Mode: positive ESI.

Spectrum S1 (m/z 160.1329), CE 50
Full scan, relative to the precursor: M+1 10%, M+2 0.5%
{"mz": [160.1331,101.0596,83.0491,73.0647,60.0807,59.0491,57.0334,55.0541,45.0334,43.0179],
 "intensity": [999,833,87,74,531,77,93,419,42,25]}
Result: Composition C8H18NO2+; not identified further. Retention time: 4.5 min.
Peak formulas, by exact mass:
- 160.1331 C8H18NO2+ (precursor)
- 101.0596 C5H9O2+ loss of C3H9N
- 83.0491 C5H7O+ loss of C3H11NO
- 73.0647 C4H9O+ loss of C4H9NO
- 60.0807 C3H10N+
- 59.0491 C3H7O+
- 57.0334 C3H5O+
- 55.0541 C4H7+
- 45.0334 C2H5O+

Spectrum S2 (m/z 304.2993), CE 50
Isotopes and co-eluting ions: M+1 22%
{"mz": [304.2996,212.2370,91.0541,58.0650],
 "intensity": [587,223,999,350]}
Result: Benzododecinium, CCCCCCCCCCCC[N+](C)(C)Cc1ccccc1 or a close isomer (C21H38N, [M]+). Likely class: Benzene and substituted derivatives. Retention time: 4.5 min.
Peak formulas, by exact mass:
- 304.2996 C21H38N+ (precursor)
- 212.2370 C14H30N+ loss of C7H8
- 91.0541 C7H7+
- 58.0650 C3H8N+
Structure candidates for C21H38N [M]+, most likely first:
- Benzododecinium, CCCCCCCCCCCC[N+](C)(C)Cc1ccccc1 0.97
- not listed 0.03

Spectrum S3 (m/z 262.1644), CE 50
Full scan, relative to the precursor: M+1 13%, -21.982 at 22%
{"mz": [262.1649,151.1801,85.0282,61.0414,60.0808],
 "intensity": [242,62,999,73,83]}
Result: Composition C12H24NO5+; not identified further. Retention time: 4.5 min.
Peak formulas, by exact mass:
- 262.1649 C12H24NO5+ (precursor)
- 85.0282 C4H5O2+
- 60.0808 C3H10N+

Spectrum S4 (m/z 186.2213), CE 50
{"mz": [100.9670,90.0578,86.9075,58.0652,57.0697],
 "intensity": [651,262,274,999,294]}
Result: Composition C12H28N+; not identified further. Likely class: Organonitrogen compounds. Retention time: 4.5 min.
Peak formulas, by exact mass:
- 58.0652 C3H8N+
- 57.0697 C4H9+

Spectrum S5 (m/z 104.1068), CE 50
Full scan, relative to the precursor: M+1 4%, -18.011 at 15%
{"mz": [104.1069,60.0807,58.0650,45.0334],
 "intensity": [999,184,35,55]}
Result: Best structure, with high confidence: Choline, C[N+](C)(C)CCO (C5H14NO, [M]+). Likely class: Organonitrogen compounds. Retention time: 4.5 min.
Peak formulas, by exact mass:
- 104.1069 C5H14NO+ (precursor)
- 60.0807 C3H10N+ protonated trimethylamine
- 58.0650 C3H8N+ dimethyliminium
- 45.0334 C2H5O+ loss of C3H9N
Structure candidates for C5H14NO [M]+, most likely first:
- Choline, C[N+](C)(C)CCO 0.95
- not listed 0.05

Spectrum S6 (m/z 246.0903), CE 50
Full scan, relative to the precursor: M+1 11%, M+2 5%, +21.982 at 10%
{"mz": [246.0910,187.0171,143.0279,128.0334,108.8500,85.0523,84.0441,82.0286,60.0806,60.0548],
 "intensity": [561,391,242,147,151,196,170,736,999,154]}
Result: Composition C9H16N3O3S+; not identified further. Likely class: Carboxylic acids and derivatives. Retention time: 4.6 min.
Peak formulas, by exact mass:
- 246.0910 C9H16N3O3S+ (precursor)
- 187.0171 C6H7N2O3S+ loss of C3H9N
- 143.0279 C5H7N2OS+
- 128.0334 C5H6NO3+
- 84.0441 C4H6NO+
- 82.0286 C4H4NO+
- 60.0806 C3H10N+
Structure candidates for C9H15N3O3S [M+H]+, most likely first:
- C[N+](C)(C)C(CC1NC(=S)NC1=O)C(=O)[O-] (in silico) 0.08
- C[N+](C)(C)C(C(=O)[O-])C(O)c1c[nH]c(=S)[nH]1 0.06
- not listed 0.86

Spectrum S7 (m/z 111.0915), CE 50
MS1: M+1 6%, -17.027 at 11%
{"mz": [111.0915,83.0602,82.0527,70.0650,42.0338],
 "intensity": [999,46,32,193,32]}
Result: Composition C6H11N2+; not identified further. Retention time: 4.6 min.
Peak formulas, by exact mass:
- 111.0915 C6H11N2+ (precursor)
- 83.0602 C4H7N2+ loss of C2H4
- 70.0650 C4H8N+ loss of C2H3N
- 42.0338 C2H4N+ loss of C4H7N

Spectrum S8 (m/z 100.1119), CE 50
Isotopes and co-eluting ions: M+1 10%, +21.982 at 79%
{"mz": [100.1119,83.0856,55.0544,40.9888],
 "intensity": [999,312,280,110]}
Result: Composition C6H14N+; not identified further. Retention time: 4.6 min.
Peak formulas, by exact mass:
- 100.1119 C6H14N+ (precursor)
- 83.0856 C6H11+ loss of NH3
- 55.0544 C4H7+ loss of C2H7N

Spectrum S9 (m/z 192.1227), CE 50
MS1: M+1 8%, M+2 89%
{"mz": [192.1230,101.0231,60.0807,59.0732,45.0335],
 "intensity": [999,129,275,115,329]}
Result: Composition C8H18NO4+; not identified further. Retention time: 4.6 min.
Peak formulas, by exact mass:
- 192.1230 C8H18NO4+ (precursor)
- 101.0231 C4H5O3+ loss of C4H13NO
- 60.0807 C3H10N+
- 45.0335 C2H5O+

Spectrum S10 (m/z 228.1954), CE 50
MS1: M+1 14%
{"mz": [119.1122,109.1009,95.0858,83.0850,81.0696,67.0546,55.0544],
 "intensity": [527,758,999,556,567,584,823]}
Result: Composition C13H26NO2+; not identified further. Retention time: 4.6 min.
Peak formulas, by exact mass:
- 109.1009 C8H13+
- 95.0858 C7H11+
- 83.0850 C6H11+
- 81.0696 C6H9+
- 67.0546 C5H7+
- 55.0544 C4H7+

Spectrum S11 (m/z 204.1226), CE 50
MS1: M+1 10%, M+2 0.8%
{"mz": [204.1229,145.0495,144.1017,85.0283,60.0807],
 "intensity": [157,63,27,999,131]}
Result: Composition C9H18NO4+; not identified further. Likely class: Carboxylic acids and derivatives. Retention time: 4.6 min.
Peak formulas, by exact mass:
- 204.1229 C9H18NO4+ (precursor)
- 145.0495 C6H9O4+ loss of C3H9N
- 85.0283 C4H5O2+
- 60.0807 C3H10N+

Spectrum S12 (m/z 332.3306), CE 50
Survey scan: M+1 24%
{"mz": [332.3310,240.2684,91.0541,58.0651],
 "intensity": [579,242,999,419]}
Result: Benzyl-dimethyl-tetradecylammonium, CCCCCCCCCCCCCC[N+](C)(C)Cc1ccccc1 or a close isomer (C23H42N, [M]+). Likely class: Benzene and substituted derivatives. Retention time: 4.6 min.
Peak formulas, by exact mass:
- 332.3310 C23H42N+ (precursor)
- 240.2684 C16H34N+ loss of C7H8
- 91.0541 C7H7+
- 58.0651 C3H8N+
Structure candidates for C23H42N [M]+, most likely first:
- Benzyl-dimethyl-tetradecylammonium, CCCCCCCCCCCCCC[N+](C)(C)Cc1ccccc1 0.97
- not listed 0.03

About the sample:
Organism: Homo sapiens (uninfected)
Instrument: Thermo Orbitrap Exploris 240
Material: red blood cells
Time: 12 h
Dose: 41 µM
Health: uninfected
Run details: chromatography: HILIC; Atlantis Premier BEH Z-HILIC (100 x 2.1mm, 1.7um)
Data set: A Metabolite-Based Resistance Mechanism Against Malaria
